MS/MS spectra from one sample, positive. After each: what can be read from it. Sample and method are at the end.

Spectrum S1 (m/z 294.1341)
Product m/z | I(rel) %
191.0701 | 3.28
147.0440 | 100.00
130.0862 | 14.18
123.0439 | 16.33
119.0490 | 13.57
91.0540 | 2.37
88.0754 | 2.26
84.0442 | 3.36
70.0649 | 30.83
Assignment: Ion formula C15H20NO5+; adduct and structure open. Estimated probability 0.97. Observed at 4.7 min.
Fragment ions: 147.0440 C9H7O2+; 130.0862 C6H12NO2+; 123.0439 C7H7O2+; 119.0490 C8H7O+; 70.0649 C4H8N+

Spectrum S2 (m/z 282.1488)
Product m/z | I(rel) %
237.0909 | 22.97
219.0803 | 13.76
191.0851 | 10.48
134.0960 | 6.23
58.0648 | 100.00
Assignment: Ion C18H20NO2+, likely [M]+ of C18H20NO2; structure open. Estimated probability 0.70. Observed at 4.5 min.
Candidates for C18H20NO2 [M]+, with the chance of each: 27% C[N+]1(C)CCc2cccc3c2C1Cc1ccc(O)c(O)c1-3; 5% C[N+]1(C)CCc2cc(O)c(O)c3c2C1Cc1ccccc1-3 (in silico); 68% other
Fragment ions: 237.0909 C16H13O2+ (loss of C2H7N); 219.0803 C16H11O+ (loss of C2H9NO); 191.0851 C15H11+ (loss of C3H9NO2); 134.0960 C9H12N+; 58.0648 C3H8N+

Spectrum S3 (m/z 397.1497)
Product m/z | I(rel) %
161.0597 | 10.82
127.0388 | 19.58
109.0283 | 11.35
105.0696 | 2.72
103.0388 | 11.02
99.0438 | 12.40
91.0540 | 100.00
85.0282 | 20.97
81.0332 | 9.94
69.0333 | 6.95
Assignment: Ion formula C19H25O9+; adduct and structure open. Estimated probability 0.99. Observed at 5.0 min.
Candidates, with the chance of each: 30% CC(O)(CC(=O)O)CC(=O)OCC1OC(OCc2ccccc2)C(O)C(O)C1O as [M+H-H2O]+; 12% CC(=O)OCC1OC(OCc2ccccc2)C(O)C(OC(C)=O)C1OC(C)=O as [M+H]+; 58% other
Fragment ions: 161.0597 C10H9O2+; 127.0388 C6H7O3+; 109.0283 C6H5O2+; 103.0388 C4H7O3+; 99.0438 C5H7O2+; 91.0540 C7H7+; 85.0282 C4H5O2+; 81.0332 C5H5O+; 69.0333 C4H5O+

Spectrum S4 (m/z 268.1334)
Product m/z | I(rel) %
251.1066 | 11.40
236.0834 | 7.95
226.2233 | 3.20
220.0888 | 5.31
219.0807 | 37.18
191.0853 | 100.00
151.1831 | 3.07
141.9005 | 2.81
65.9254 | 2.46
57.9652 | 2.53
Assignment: Ion formula C17H18NO2+; adduct and structure open. Estimated probability 0.99. Observed at 4.8 min.
Fragment ions: 251.1066 C17H15O2+ (loss of NH3); 219.0807 C16H11O+ (loss of CH7NO); 191.0853 C15H11+ (loss of C2H7NO2)

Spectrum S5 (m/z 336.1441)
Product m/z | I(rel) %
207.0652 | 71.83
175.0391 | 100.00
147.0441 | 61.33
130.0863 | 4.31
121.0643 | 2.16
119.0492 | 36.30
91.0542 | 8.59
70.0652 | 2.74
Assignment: Ion formula C17H22NO6+; adduct and structure open. Estimated probability 1.00. Observed at 5.4 min.
Fragment ions: 207.0652 C11H11O4+; 175.0391 C10H7O3+; 147.0441 C9H7O2+; 130.0863 C6H12NO2+; 119.0492 C8H7O+; 91.0542 C7H7+

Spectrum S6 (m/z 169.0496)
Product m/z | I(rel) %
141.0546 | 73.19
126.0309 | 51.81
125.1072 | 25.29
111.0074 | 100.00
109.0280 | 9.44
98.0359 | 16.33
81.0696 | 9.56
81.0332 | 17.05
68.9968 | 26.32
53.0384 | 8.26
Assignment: Ion C8H9O4+, likely [M+H]+ of C8H8O4; structure open. Estimated probability 0.88. Observed at 4.7 min.
Candidates for C8H8O4 [M+H]+, with the chance of each: 30% 2,6-Dimethoxyquinone, COC1=CC(=O)C=C(OC)C1=O; 14% 2,5-Dimethoxy-1,4-benzoquinone, COC1=CC(=O)C(OC)=CC1=O; 5% 4,5-dimethoxycyclohexa-3,5-diene-1,2-dione, COC1=CC(=O)C(=O)C=C1OC; 4% 3,5-dimethoxycyclohexa-3,5-diene-1,2-dione, COC1=CC(=O)C(=O)C(OC)=C1; 47% other
Fragment ions: 141.0546 C7H9O3+ (loss of CO); 126.0309 C6H6O3+•; 111.0074 C5H3O3+ (loss of C3H6O); 109.0280 C6H5O2+ (loss of C2H4O2); 81.0696 C6H9+ (loss of C2O4); 81.0332 C5H5O+ (loss of C3H4O3); 68.9968 C3HO2+; 53.0384 C4H5+

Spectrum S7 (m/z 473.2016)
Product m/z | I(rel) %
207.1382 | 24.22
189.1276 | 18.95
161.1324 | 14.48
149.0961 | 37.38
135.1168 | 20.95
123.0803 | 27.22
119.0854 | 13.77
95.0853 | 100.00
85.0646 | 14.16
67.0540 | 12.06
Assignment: Ion formula C22H33O11+; adduct and structure open. Estimated probability 0.99. Observed at 4.7 min.
Fragment ions: 207.1382 C13H19O2+; 189.1276 C13H17O+; 161.1324 C12H17+; 149.0961 C10H13O+; 135.1168 C10H15+; 123.0803 C8H11O+; 119.0854 C9H11+; 95.0853 C7H11+; 85.0646 C5H9O+; 67.0540 C5H7+

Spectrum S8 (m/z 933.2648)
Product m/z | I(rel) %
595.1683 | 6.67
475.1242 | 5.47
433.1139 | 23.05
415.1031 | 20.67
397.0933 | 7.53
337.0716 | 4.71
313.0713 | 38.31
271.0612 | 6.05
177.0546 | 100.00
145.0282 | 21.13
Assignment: Ion formula C43H49O23+; adduct and structure open. Estimated probability 1.00. Observed at 4.8 min.
Fragment ions: 595.1683 C20H35O20+; 475.1242 C23H23O11+; 415.1031 C21H19O9+; 177.0546 C10H9O3+; 145.0282 C9H5O2+

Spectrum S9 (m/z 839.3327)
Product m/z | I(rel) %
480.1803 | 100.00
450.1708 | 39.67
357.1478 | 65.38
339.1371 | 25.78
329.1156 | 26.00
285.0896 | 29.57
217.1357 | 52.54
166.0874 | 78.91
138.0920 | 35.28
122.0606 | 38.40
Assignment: Ion C41H51N4O15+, likely [M+H]+ of C41H50N4O15; structure open. Class: Tetrapyrroles and derivatives. Estimated probability 0.91. Observed at 4.5 min.
Candidates for C41H50N4O15 [M+H]+, with the chance of each: 11% Ep-PxB-2, COC(=O)C1C(=O)c2c([nH]c(Cc3[nH]c(C=O)c(C)c3CCOC3OC(CO)C(O)C(O)C3O)c2C)C1c1[nH]c(C=C2NC(=O)C(C(O)CO)=C2C)c(C)c1CCC(=O)O; 89% other
Fragment ions: 450.1708 C17H28N3O11+; 357.1478 C24H21O3+; 339.1371 C24H19O2+; 329.1156 C22H17O3+; 285.0896 C20H13O2+; 138.0920 C8H12NO+; 122.0606 C7H8NO+

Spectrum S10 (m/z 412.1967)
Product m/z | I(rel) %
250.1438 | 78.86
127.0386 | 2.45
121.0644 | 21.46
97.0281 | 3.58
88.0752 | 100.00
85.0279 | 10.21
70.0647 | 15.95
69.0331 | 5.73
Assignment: Ion formula C20H30NO8+; adduct and structure open. Estimated probability 0.98. Observed at 4.9 min.
Fragment ions: 250.1438 C14H20NO3+; 121.0644 C8H9O+; 88.0752 C4H10NO+; 85.0279 C4H5O2+; 70.0647 C4H8N+; 69.0331 C4H5O+

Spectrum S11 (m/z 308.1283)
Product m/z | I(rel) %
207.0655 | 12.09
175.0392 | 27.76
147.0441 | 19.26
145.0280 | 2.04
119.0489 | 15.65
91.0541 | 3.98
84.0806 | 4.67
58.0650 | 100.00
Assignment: Ion formula probably C19H18NO3+. Estimated probability 0.70. Observed at 5.2 min.
Fragment ions: 175.0392 C10H7O3+; 147.0441 C9H7O2+; 119.0489 C8H7O+; 84.0806 C5H10N+; 58.0650 C3H8N+

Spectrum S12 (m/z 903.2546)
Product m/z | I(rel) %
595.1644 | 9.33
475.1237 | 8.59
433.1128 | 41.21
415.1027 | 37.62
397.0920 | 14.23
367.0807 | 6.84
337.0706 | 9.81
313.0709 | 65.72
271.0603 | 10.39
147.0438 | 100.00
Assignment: Ion C42H47O22+, likely [M+H]+ of C42H46O22; structure open. Estimated probability 0.95. Observed at 4.7 min.
Fragment ions: 595.1644 C27H31O15+; 475.1237 C23H23O11+; 433.1128 C21H21O10+; 415.1027 C21H19O9+; 397.0920 C21H17O8+; 367.0807 C20H15O7+; 337.0706 C19H13O6+; 313.0709 C17H13O6+; 271.0603 C15H11O5+; 147.0438 C9H7O2+

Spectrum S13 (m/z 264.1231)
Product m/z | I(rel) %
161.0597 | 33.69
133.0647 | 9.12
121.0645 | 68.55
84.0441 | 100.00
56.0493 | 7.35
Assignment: Ion formula C14H18NO4+; adduct and structure open. Estimated probability 1.00. Observed at 5.3 min.
Fragment ions: 161.0597 C10H9O2+; 133.0647 C9H9O+; 121.0645 C8H9O+; 84.0441 C4H6NO+; 56.0493 C3H6N+

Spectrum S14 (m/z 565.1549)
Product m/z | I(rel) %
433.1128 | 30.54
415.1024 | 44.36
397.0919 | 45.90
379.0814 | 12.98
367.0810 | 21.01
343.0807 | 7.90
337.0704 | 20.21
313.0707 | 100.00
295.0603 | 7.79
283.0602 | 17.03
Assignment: Ion C26H29O14+, likely [M+H]+ of C26H28O14; structure open. Estimated probability 0.99. Observed at 4.5 min.
Candidates for C26H28O14 [M+H]+, with the chance of each: 34% O=c1cc(-c2ccc(O)cc2)oc2c(C3OC(CO)C(O)C(O)C3OC3OCC(O)C(O)C3O)c(O)cc(O)c12; 13% Isovitexin 2''-O-arabinoside, O=c1cc(-c2ccc(O)cc2)oc2cc(O)c(C3OC(CO)C(O)C(O)C3OC3OCC(O)C(O)C3O)c(O)c12; 53% other
Fragment ions: 433.1128 C21H21O10+; 415.1024 C21H19O9+; 397.0919 C21H17O8+; 367.0810 C20H15O7+; 343.0807 C18H15O7+; 337.0704 C19H13O6+; 313.0707 C17H13O6+; 295.0603 C17H11O5+; 283.0602 C16H11O5+

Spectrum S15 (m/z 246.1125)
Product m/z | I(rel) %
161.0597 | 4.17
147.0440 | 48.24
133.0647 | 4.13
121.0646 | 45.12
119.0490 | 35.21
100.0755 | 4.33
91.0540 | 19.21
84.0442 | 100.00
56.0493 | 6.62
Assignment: Ion formula C14H16NO3+; adduct and structure open. Estimated probability 1.00. Observed at 5.3 min.
Fragment ions: 161.0597 C10H9O2+ (loss of C4H7NO); 147.0440 C9H7O2+ (loss of C5H9NO); 133.0647 C9H9O+; 121.0646 C8H9O+; 119.0490 C8H7O+; 100.0755 C5H10NO+; 91.0540 C7H7+; 84.0442 C4H6NO+; 56.0493 C3H6N+

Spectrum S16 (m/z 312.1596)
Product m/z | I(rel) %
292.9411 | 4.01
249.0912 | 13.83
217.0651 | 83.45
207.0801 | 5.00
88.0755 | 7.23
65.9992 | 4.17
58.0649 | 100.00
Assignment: Ion formula C19H22NO3+; adduct and structure open. Estimated probability 1.00. Observed at 4.8 min.
Fragment ions: 249.0912 C17H13O2+ (loss of C2H9NO); 217.0651 C16H9O+ (loss of C3H13NO2); 207.0801 C15H11O+; 88.0755 C4H10NO+; 58.0649 C3H8N+

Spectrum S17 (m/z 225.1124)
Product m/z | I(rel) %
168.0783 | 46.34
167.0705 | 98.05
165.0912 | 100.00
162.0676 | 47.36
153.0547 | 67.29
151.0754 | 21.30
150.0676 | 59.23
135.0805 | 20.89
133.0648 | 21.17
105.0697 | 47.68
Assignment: Ion formula C12H17O4+; adduct and structure open. Class: Benzene and substituted derivatives. Estimated probability 1.00. Observed at 4.7 min.
Candidates, with the chance of each: 9% 1-(2,4,5-trimethoxyphenyl)propane-1,2-diol, COc1cc(OC)c(C(O)C(C)O)cc1OC as [M+H-H2O]+; 6% Acoramone, COc1cc(OC)c(OC)cc1CC(C)=O as [M+H]+; 85% other
Fragment ions: 168.0783 C9H12O3+•; 167.0705 C9H11O3+ (loss of C3H6O); 165.0912 C10H13O2+ (loss of C2H4O2); 162.0676 C10H10O2+•; 153.0547 C8H9O3+ (loss of C4H8O); 151.0754 C9H11O2+ (loss of C3H6O2); 150.0676 C9H10O2+•; 135.0805 C9H11O+ (loss of C3H6O3); 133.0648 C9H9O+ (loss of C3H8O3); 105.0697 C8H9+

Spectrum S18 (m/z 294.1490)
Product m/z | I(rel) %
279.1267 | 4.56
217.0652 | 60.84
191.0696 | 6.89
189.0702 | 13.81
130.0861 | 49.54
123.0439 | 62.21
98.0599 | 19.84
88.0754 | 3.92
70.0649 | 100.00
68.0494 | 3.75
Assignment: Ion formula probably C19H20NO2+. Another ion of the same compound would help confirm this. Estimated probability 0.68. Observed at 4.7 min.
Fragment ions: 217.0652 C16H9O+ (loss of C3H11NO); 189.0702 C15H9+; 130.0861 C6H12NO2+; 123.0439 C7H7O2+; 98.0599 C5H8NO+; 70.0649 C4H8N+

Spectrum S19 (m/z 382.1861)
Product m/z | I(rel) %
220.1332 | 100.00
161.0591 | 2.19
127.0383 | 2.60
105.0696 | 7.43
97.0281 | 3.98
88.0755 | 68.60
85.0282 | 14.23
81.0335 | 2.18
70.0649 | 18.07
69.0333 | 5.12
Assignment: Ion formula C19H28NO7+; adduct and structure open. Estimated probability 0.98. Observed at 4.8 min.
Fragment ions: 220.1332 C13H18NO2+; 105.0696 C8H9+; 88.0755 C4H10NO+; 85.0282 C4H5O2+; 70.0649 C4H8N+; 69.0333 C4H5O+

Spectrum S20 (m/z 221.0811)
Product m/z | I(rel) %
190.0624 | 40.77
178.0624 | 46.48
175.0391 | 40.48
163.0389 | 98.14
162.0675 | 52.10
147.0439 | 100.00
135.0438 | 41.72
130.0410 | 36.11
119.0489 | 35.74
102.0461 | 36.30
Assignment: Putatively 3,4,5-Trimethoxycinnamic acid (C12H14O5, [M+H-H2O]+): COc1cc(C=CC(=O)O)cc(OC)c1OC. Observed at 5.0 min.
Fragment ions: 190.0624 C11H10O3+•; 178.0624 C10H10O3+•; 175.0391 C10H7O3+ (loss of C2H6O); 163.0389 C9H7O3+ caffeoyl acylium; 162.0675 C10H10O2+•; 147.0439 C9H7O2+ coumaroyl acylium; 135.0438 C8H7O2+ (loss of C4H6O2); 130.0410 C9H6O+•; 119.0489 C8H7O+; 102.0461 C8H6+•

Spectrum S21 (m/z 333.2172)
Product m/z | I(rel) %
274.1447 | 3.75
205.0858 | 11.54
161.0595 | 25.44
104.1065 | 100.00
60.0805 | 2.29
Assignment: Level 4: C19H28N2O3 | [M+H]+. Observed at 5.6 min.
Fragment ions: 205.0858 C12H13O3+; 161.0595 C10H9O2+; 104.1065 C5H14NO+

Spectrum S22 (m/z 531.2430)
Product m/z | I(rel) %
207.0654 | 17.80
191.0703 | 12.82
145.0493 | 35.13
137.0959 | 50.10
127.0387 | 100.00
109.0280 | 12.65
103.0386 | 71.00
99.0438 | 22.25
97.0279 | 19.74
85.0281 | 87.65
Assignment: Ion C25H39O12+, likely [M+H]+ of C25H38O12; structure open. Estimated probability 0.92. Observed at 5.2 min.
Fragment ions: 207.0654 C11H11O4+; 191.0703 C11H11O3+; 145.0493 C6H9O4+; 137.0959 C9H13O+; 127.0387 C6H7O3+; 109.0280 C6H5O2+; 103.0386 C4H7O3+; 99.0438 C5H7O2+; 97.0279 C5H5O2+; 85.0281 C4H5O2+

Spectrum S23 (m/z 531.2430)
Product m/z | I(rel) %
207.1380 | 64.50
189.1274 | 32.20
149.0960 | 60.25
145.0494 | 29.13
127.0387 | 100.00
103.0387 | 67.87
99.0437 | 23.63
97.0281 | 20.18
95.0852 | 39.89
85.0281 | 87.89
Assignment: Ion formula C25H39O12+; adduct and structure open. Estimated probability 0.99. Observed at 4.9 min.
Fragment ions: 207.1380 C13H19O2+; 189.1274 C13H17O+; 149.0960 C10H13O+; 145.0494 C6H9O4+; 127.0387 C6H7O3+; 103.0387 C4H7O3+; 99.0437 C5H7O2+; 97.0281 C5H5O2+; 95.0852 C7H11+; 85.0281 C4H5O2+

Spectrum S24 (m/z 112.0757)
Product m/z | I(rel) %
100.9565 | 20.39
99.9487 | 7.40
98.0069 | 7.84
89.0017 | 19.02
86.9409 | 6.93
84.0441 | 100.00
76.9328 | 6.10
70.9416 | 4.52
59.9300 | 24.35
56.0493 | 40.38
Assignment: Ion formula C6H10NO+; adduct and structure open. Estimated probability 0.99. Observed at 5.4 min.
Fragment ions: 84.0441 C4H6NO+ (loss of C2H4); 56.0493 C3H6N+ (loss of C3H4O)

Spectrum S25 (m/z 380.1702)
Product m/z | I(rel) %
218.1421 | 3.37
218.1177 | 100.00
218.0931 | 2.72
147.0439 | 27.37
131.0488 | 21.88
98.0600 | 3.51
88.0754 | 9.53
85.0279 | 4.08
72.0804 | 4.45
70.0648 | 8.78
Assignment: Ion formula C19H26NO7+; adduct and structure open. Estimated probability 0.98. Observed at 4.3 min.
Fragment ions: 218.1177 C13H16NO2+; 147.0439 C9H7O2+; 131.0488 C9H7O+; 88.0754 C4H10NO+; 85.0279 C4H5O2+; 72.0804 C4H10N+; 70.0648 C4H8N+

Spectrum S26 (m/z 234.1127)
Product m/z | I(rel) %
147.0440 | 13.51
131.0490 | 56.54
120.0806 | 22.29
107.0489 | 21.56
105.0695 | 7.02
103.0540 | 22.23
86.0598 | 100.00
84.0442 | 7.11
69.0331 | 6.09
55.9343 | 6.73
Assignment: Ion formula C13H16NO3+; adduct and structure open. Estimated probability 0.98. Observed at 4.6 min.
Candidates, with the chance of each: 7% O=C(O)CCCNC(=O)C(O)Cc1ccccc1 as [M+H-H2O]+ (in silico); 5% O=C(O)CCCNC(=O)C1Cc2ccccc21 as [M+H]+; 4% 4-[[(E)-3-phenylprop-2-enoyl]amino]butanoic acid, O=C(O)CCCNC(=O)C=Cc1ccccc1 as [M+H]+ (in silico); 4% O=C(O)CCCNC(=O)CC(O)c1ccccc1 as [M+H-H2O]+ (in silico); 80% other
Fragment ions: 147.0440 C9H7O2+ (loss of C4H9NO); 131.0490 C9H7O+; 120.0806 C8H10N+; 107.0489 C7H7O+; 105.0695 C8H9+; 103.0540 C8H7+; 86.0598 C4H8NO+; 84.0442 C4H6NO+; 69.0331 C4H5O+

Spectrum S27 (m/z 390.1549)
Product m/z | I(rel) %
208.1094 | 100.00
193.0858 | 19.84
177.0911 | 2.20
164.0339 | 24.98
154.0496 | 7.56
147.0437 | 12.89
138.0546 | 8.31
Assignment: Ion formula C20H24NO7+; adduct and structure open. Estimated probability 0.95. Observed at 5.0 min.
Fragment ions: 208.1094 C12H16O3+•; 193.0858 C11H13O3+; 164.0339 C8H6NO3+; 154.0496 C7H8NO3+; 147.0437 C9H7O2+; 138.0546 C7H8NO2+

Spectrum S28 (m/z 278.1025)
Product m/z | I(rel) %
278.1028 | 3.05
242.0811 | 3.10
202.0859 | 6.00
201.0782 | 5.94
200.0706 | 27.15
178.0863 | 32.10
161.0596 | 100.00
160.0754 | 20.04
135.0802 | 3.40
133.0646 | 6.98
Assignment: Ion formula probably C14H16NO5+. Estimated probability 0.76. Observed at 4.6 min.
Fragment ions: 278.1028 precursor; 202.0859 C12H12NO2+ (loss of C2H4O3); 200.0706 C12H10NO2+ (loss of C2H6O3); 178.0863 C10H12NO2+; 161.0596 C10H9O2+; 160.0754 C10H10NO+; 133.0646 C9H9O+

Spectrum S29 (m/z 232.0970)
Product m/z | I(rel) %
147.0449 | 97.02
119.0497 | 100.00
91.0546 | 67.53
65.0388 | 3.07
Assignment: Ion formula C13H14NO3+; adduct and structure open. Another ion of the same compound would help confirm this. Estimated probability 0.94. Observed at 4.7 min.
Fragment ions: 119.0497 C8H7O+; 91.0546 C7H7+

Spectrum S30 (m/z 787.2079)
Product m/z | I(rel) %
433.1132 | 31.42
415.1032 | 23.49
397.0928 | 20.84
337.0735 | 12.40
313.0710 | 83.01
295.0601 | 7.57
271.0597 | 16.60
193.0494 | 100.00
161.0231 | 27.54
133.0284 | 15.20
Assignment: Ion C37H39O19+, likely [M+H]+ of C37H38O19; structure open. Class: Flavonoids. Estimated probability 0.93. Observed at 5.1 min.
Candidates for C37H38O19 [M+H]+, with the chance of each: 13% 7-O-[6-(6-methoxycaffeoyl)glucosyl]isovitexin, COc1cc(O)c(O)cc1C=CC(=O)OCC1OC(Oc2cc3oc(-c4ccc(O)cc4)cc(=O)c3c(O)c2C2OC(CO)C(O)C(O)C2O)C(O)C(O)C1O; 87% other
Fragment ions: 433.1132 C21H21O10+; 313.0710 C17H13O6+; 295.0601 C17H11O5+; 271.0597 C15H11O5+; 193.0494 C10H9O4+; 161.0231 C9H5O3+; 133.0284 C8H5O2+

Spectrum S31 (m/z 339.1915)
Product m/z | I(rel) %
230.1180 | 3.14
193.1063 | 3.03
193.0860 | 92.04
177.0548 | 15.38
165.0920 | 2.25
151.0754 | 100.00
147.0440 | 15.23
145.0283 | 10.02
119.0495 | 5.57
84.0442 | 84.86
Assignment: Ion formula probably C17H27N2O5+. Estimated probability 0.58. Observed at 5.0 min.
Fragment ions: 193.0860 C11H13O3+; 177.0548 C10H9O3+; 151.0754 C9H11O2+; 147.0440 C9H7O2+; 145.0283 C9H5O2+; 119.0495 C8H7O+; 84.0442 C4H6NO+

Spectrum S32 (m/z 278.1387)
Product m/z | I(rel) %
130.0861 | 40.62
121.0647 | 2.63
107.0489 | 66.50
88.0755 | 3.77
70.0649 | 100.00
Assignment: Ion formula C15H20NO4+; adduct and structure open. Estimated probability 1.00. Observed at 5.3 min.
Fragment ions: 130.0861 C6H12NO2+; 107.0489 C7H7O+; 70.0649 C4H8N+

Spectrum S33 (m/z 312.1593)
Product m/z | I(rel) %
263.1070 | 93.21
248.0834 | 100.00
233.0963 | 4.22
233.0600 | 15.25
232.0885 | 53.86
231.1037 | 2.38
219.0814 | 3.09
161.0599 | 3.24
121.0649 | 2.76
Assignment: Ion formula C19H22NO3+; adduct and structure open. Estimated probability 0.99. Observed at 5.6 min.
Fragment ions: 263.1070 C18H15O2+ (loss of CH7NO); 248.0834 C17H12O2+•; 233.0963 C17H13O+ (loss of C2H9NO2); 232.0885 C17H12O+•

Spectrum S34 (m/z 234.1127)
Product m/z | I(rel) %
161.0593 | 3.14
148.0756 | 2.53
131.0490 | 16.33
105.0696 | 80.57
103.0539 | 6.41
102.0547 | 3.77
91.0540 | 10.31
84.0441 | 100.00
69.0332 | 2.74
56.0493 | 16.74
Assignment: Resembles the [M+H]+ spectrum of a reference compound (O=C(O)CCC(NC(=O)CCc1ccccc1)C(=O)O, m/z 280.1179); the precursor differs by -CH2O2. (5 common, 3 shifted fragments) Likely C13H15NO3, observed as [M+H]+. The link is tentative. Observed at 5.3 min.
Fragment ions: 105.0696 C8H9+; 103.0539 C8H7+; 102.0547 C4H8NO2+; 91.0540 C7H7+; 84.0441 C4H6NO+; 56.0493 C3H6N+

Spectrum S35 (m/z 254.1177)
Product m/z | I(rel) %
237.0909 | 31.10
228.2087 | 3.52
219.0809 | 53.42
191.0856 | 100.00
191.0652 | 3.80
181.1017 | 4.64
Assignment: Ion formula C16H16NO2+; adduct and structure open. Estimated probability 0.95. Observed at 4.4 min.
Fragment ions: 237.0909 C16H13O2+ (loss of NH3); 219.0809 C16H11O+ (loss of H2O + NH3); 191.0856 C15H11+ (loss of CH5NO2); 181.1017 C14H13+ (loss of C2H3NO2)

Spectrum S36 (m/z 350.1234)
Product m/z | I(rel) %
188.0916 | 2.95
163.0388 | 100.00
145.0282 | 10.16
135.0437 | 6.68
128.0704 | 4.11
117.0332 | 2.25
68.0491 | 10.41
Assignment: Ion formula C17H20NO7+; adduct and structure open. Estimated probability 1.00. Observed at 5.5 min.
Fragment ions: 163.0388 C9H7O3+; 145.0282 C9H5O2+; 135.0437 C8H7O2+; 128.0704 C6H10NO2+; 68.0491 C4H6N+

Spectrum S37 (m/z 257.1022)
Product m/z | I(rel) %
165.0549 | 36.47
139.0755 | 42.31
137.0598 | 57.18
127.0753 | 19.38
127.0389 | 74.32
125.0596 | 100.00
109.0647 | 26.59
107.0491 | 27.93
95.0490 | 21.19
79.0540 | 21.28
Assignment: Ion C12H17O6+, likely [M+H]+ of C12H16O6; structure open. Estimated probability 0.92. Observed at 5.1 min.
Fragment ions: 165.0549 C9H9O3+ (loss of C3H8O3); 139.0755 C8H11O2+; 137.0598 C8H9O2+; 127.0753 C7H11O2+; 127.0389 C6H7O3+; 125.0596 C7H9O2+; 109.0647 C7H9O+; 107.0491 C7H7O+; 95.0490 C6H7O+; 79.0540 C6H7+

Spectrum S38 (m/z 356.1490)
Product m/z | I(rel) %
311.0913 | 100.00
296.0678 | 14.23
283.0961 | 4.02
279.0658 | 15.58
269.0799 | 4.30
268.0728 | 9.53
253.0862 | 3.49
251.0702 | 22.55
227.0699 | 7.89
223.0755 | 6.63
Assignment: Ion formula C20H22NO5+; adduct and structure open. Estimated probability 0.99. Observed at 4.5 min.
Fragment ions: 311.0913 C18H15O5+ (loss of C2H7N); 296.0678 C17H12O5+•; 283.0961 C17H15O4+ (loss of C3H7NO); 269.0799 C16H13O4+ (loss of C4H9NO); 251.0702 C16H11O3+; 227.0699 C14H11O3+; 223.0755 C15H11O2+

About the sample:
Organism: Piper
MS platform: Orbitrap ID-X
Preparation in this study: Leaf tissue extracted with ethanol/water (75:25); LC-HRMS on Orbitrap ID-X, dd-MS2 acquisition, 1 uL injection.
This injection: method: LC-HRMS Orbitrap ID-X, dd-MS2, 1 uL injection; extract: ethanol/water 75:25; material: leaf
Title: Piper Plants LC-HRMS Screening
Accession: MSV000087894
